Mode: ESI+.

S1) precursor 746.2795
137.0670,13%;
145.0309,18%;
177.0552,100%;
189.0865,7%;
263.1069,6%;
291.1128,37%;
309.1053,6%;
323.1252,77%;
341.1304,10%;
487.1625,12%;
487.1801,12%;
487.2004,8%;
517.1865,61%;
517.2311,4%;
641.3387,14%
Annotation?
Likely formula C40H40O13 ([M+NH4]+, ion C40H44NO13+). RT = 4.9 min.
Peak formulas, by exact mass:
- 177.0552 = C10H9O3+
- 263.1069 = C18H15O2+
- 487.1625 = C25H27O10+
- 487.1801 = C22H31O12+
- 517.1865 = C30H29O8+
Structure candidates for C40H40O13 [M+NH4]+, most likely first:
- COc1cc(C=CC(=O)OCCC(O)c2cc(OC)c3c(c2)C(COC(=O)C=Cc2ccc(O)c(OC)c2)C(c2ccc(O)c(OC)c2)O3)ccc1O (in silico), p=0.10
- none of these, p=0.90

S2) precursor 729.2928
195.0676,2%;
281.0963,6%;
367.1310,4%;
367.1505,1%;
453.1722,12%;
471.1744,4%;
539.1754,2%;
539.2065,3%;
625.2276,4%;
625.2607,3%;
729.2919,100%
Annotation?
Likely formula C32H50O17 ([M+Na]+, ion C32H50NaO17+). This ion alone may not settle the call. RT = 5.2 min.
Peak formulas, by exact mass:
- 281.0963 = C21H13O+
- 453.1722 = C20H30NaO10+
- 471.1744 = C18H31O14+
- 539.1754 = C23H32NaO13+
- 729.2919 = precursor

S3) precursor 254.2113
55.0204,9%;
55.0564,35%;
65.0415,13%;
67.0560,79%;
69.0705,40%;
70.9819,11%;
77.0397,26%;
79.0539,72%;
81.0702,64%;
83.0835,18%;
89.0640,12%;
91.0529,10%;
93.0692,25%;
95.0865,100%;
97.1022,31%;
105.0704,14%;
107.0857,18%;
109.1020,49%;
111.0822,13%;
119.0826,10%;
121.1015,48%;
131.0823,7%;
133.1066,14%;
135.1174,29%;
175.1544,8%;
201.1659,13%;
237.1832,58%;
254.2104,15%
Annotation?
Composition C15H28NO2+; not identified further. RT = 5.7 min.
Peak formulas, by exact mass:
- 69.0705 = C5H9+
- 77.0397 = C6H5+
- 79.0539 = C6H7+
- 81.0702 = C6H9+
- 93.0692 = C7H9+
- 95.0865 = C7H11+
- 97.1022 = C7H13+
- 105.0704 = C8H9+
- 107.0857 = C8H11+
- 109.1020 = C8H13+
- 121.1015 = C9H13+
- 135.1174 = C10H15+
- 254.2104 = precursor

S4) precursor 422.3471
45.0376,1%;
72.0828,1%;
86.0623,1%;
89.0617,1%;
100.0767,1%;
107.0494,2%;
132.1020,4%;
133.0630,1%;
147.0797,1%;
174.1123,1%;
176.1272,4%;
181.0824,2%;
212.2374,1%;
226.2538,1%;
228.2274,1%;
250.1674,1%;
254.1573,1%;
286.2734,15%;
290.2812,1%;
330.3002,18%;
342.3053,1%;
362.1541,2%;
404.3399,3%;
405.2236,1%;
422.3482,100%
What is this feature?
Composition C22H48NO6+; not identified further. RT = 5.8 min.
Peak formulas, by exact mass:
- 100.0767 = C5H10NO+
- 107.0494 = C7H7O+
- 132.1020 = C6H14NO2+
- 147.0797 = C10H11O+
- 174.1123 = C8H16NO3+
- 226.2538 = C15H32N+
- 286.2734 = C17H36NO2+
- 330.3002 = C19H40NO3+
- 404.3399 = C22H46NO5+
- 422.3482 = precursor
Structure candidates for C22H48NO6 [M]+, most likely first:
- CCCCCCCCCCCC[N+](CCOCCO)(CC(O)CO)CC(O)CO (in silico), p=0.16
- none of these, p=0.84

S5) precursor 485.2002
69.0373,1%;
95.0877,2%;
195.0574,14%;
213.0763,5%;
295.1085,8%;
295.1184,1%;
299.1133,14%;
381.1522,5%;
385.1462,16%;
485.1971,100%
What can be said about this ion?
Likely formula C21H34O11 ([M+Na]+, ion C21H34NaO11+). Class: Carboxylic acids and derivatives. RT = 4.7 min.
Peak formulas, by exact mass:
- 213.0763 = C10H13O5+
- 295.1184 = C15H19O6+
- 299.1133 = C14H19O7+
- 381.1522 = C17H26NaO8+
- 385.1462 = C16H26NaO9+
- 485.1971 = precursor
Structure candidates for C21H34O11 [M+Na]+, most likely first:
- COC(=O)CC(C)OC(=O)CC(C)OC(=O)CC(C)OC(=O)CC(C)OC(=O)CC(C)O (in silico), p=0.23
- none of these, p=0.77

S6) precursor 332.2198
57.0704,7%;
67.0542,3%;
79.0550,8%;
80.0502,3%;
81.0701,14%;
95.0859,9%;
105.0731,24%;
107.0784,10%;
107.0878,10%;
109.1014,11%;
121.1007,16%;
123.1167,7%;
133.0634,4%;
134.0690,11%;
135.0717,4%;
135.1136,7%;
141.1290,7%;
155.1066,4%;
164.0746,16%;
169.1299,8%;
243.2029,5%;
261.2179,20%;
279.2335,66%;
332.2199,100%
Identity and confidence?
Composition C18H31NNaO3+; not identified further. This ion alone may not settle the call. RT = 5.7 min.
Peak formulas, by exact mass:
- 57.0704 = C4H9+
- 79.0550 = C6H7+
- 80.0502 = C5H6N+
- 81.0701 = C6H9+
- 95.0859 = C7H11+
- 109.1014 = C8H13+
- 121.1007 = C9H13+
- 123.1167 = C9H15+
- 133.0634 = C7H10NaO+
- 155.1066 = C9H15O2+
- 261.2179 = C16H30NaO+
- 279.2335 = C18H31O2+
- 332.2199 = precursor

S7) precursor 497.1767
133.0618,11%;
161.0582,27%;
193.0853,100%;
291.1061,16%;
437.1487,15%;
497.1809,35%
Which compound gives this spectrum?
Likely formula C25H30O9 ([M+Na]+, ion C25H30NaO9+). RT = 5.0 min.
Peak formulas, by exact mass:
- 133.0618 = C7H10NaO+
- 161.0582 = C8H10NaO2+
- 193.0853 = C11H13O3+
- 497.1809 = precursor
Structure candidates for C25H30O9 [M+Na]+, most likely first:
- COc1cc(C(OC)C(COC(C)=O)Oc2ccc(C=CCOC(C)=O)cc2OC)ccc1O (in silico), p=0.06
- COCC=Cc1ccc(OC(COC(C)=O)C(OC(C)=O)c2ccc(O)c(OC)c2)c(OC)c1 (in silico), p=0.03
- COc1ccc(C(OC(C)=O)C(COC(C)=O)Oc2ccc(C(C)OC(C)=O)cc2)cc1OC, p=0.03
- none of these, p=0.88

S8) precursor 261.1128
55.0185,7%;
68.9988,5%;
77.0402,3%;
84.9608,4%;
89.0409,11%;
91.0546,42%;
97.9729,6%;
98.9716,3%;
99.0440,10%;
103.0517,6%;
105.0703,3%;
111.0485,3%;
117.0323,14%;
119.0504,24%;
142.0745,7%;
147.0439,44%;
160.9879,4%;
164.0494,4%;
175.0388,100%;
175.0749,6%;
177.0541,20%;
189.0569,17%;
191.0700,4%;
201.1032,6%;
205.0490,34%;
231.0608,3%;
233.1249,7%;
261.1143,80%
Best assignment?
Composition C15H17O4+; not identified further. RT = 5.1 min.
Peak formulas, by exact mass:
- 55.0185 = C3H3O+
- 91.0546 = C7H7+
- 99.0440 = C5H7O2+
- 119.0504 = C8H7O+
- 147.0439 = C9H7O2+
- 175.0388 = C10H7O3+
- 175.0749 = C11H11O2+
- 177.0541 = C10H9O3+
- 191.0700 = C11H11O3+
- 205.0490 = C11H9O4+
- 261.1143 = precursor

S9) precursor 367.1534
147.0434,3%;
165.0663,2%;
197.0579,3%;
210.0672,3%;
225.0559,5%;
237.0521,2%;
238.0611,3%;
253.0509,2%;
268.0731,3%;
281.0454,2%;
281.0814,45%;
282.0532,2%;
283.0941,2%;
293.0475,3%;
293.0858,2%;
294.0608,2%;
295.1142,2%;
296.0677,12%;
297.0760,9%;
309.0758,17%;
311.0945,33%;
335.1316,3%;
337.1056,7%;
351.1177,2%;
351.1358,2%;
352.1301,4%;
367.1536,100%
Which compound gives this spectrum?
Likely formula C22H22O5 ([M+H]+, ion C22H23O5+). RT = 5.8 min.
Peak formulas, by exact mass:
- 147.0434 = C9H7O2+
- 225.0559 = C14H9O3+
- 281.0814 = C17H13O4+
- 296.0677 = C17H12O5+•
- 297.0760 = C17H13O5+
- 309.0758 = C18H13O5+
- 337.1056 = C20H17O5+
- 367.1536 = precursor

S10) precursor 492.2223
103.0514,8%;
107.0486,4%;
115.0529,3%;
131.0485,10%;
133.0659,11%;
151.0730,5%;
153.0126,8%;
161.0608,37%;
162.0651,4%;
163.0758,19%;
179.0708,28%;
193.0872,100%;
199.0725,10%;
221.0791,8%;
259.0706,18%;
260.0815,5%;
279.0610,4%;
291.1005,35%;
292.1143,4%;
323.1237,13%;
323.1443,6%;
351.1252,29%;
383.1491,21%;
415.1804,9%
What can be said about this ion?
Likely formula C25H30O9 ([M+NH4]+, ion C25H34NO9+). RT = 5.0 min.
Peak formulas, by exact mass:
- 107.0486 = C7H7O+
- 131.0485 = C9H7O+
- 133.0659 = C9H9O+
- 161.0608 = C10H9O2+
- 163.0758 = C10H11O2+
- 179.0708 = C10H11O3+
- 193.0872 = C11H13O3+
- 259.0706 = C10H13NO7+•
- 383.1491 = C22H23O6+
Structure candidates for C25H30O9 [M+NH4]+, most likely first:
- COCC=Cc1ccc(OC(COC(C)=O)C(OC(C)=O)c2ccc(O)c(OC)c2)c(OC)c1 (in silico), p=0.09
- COc1cc(C(OC)C(COC(C)=O)Oc2ccc(C=CCOC(C)=O)cc2OC)ccc1O (in silico), p=0.08
- none of these, p=0.83

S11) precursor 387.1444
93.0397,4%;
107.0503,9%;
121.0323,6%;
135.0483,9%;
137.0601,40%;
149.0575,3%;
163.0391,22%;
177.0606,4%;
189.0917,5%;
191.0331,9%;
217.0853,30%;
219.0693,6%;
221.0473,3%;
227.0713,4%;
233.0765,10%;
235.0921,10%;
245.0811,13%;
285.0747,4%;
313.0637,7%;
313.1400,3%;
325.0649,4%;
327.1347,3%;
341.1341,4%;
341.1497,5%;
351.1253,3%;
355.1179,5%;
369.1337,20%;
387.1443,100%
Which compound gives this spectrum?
Likely formula C21H22O7 ([M+H]+, ion C21H23O7+). RT = 4.8 min.
Peak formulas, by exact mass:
- 107.0503 = C7H7O+
- 137.0601 = C8H9O2+
- 163.0391 = C9H7O3+
- 189.0917 = C12H13O2+
- 191.0331 = C10H7O4+
- 217.0853 = C13H13O3+
- 227.0713 = C14H11O3+
- 245.0811 = C14H13O4+
- 285.0747 = C16H13O5+
- 351.1253 = C21H19O5+
- 355.1179 = C20H19O6+
- 369.1337 = C21H21O6+
- 387.1443 = precursor

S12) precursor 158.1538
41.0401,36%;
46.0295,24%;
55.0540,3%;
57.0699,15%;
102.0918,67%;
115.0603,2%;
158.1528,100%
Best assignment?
Likely formula C9H19NO ([M+H]+, ion C9H20NO+). RT = 5.2 min.
Peak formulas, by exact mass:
- 46.0295 = CH4NO+
- 55.0540 = C4H7+
- 57.0699 = C4H9+
- 102.0918 = C5H12NO+
- 158.1528 = precursor

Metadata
Source given for the study: unidentified soil organisms
MS platform: TripleTOF 5600
Study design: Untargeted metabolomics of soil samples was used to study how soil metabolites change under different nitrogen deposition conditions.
Material: soil
Method: positive mode, TripleTOF 5600
Data set: Nitrogen deposition soil samples
